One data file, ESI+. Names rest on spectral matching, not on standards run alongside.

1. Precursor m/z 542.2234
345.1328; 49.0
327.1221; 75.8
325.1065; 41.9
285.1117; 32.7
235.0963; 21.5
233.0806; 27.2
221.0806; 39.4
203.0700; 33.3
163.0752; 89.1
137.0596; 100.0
Ion C25H36NO12+, likely [M+NH4]+ of C25H32O12; structure open. Confidence 0.99. Observed at 260 s.
Peak formulas, by exact mass: 345.1328 = C19H21O6+; 285.1117 = C17H17O4+; 235.0963 = C13H15O4+; 233.0806 = C13H13O4+; 221.0806 = C12H13O4+; 203.0700 = C12H11O3+; 163.0752 = C10H11O2+; 137.0596 = C8H9O2+

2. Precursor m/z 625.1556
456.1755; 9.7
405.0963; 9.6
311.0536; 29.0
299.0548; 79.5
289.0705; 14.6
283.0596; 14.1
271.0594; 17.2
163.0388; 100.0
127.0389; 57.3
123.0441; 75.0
Ion C31H29O14+, likely [M+H]+ of C31H28O14; structure open. Confidence 0.98. Observed at 261 s.
Peak formulas, by exact mass: 405.0963 = C23H17O7+; 299.0548 = C16H11O6+; 289.0705 = C15H13O6+; 283.0596 = C16H11O5+; 271.0594 = C15H11O5+; 163.0388 = C9H7O3+; 127.0389 = C6H7O3+; 123.0441 = C7H7O2+

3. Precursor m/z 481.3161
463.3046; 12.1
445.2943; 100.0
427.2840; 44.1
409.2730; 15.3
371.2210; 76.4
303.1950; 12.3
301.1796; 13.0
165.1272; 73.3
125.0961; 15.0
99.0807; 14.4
C27H44O7, seen as [M+H]+. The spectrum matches Ecdysterone, CC(C)(O)CCC(O)C(C)(O)C1CCC2(O)C3=CC(=O)C4CC(O)C(O)CC4(C)C3CCC12C (MSI level 2). Could also be CC(C)(O)CCC(O)C(C)(O)C1CCC2(O)C3=C(CCC12C)C1(C)CC(O)C(O)CC1C(=O)C3. Class: Lipids and lipid-like molecules > Steroids and steroid derivatives. Observed at 261 s.
Peak formulas, by exact mass: 463.3046 = C27H43O6+ (H2O lost); 445.2943 = C27H41O5+ (2 H2O lost); 427.2840 = C27H39O4+ (3 H2O lost); 409.2730 = C27H37O3+ (H8O4 lost); 303.1950 = C19H27O3+; 165.1272 = C11H17O+; 125.0961 = C8H13O+; 99.0807 = C6H11O+

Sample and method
Source: Dryopteris
Mass spectrometer: Orbitrap Fusion
Material: leaf
Setting: botanical garden, adult live plants
Title: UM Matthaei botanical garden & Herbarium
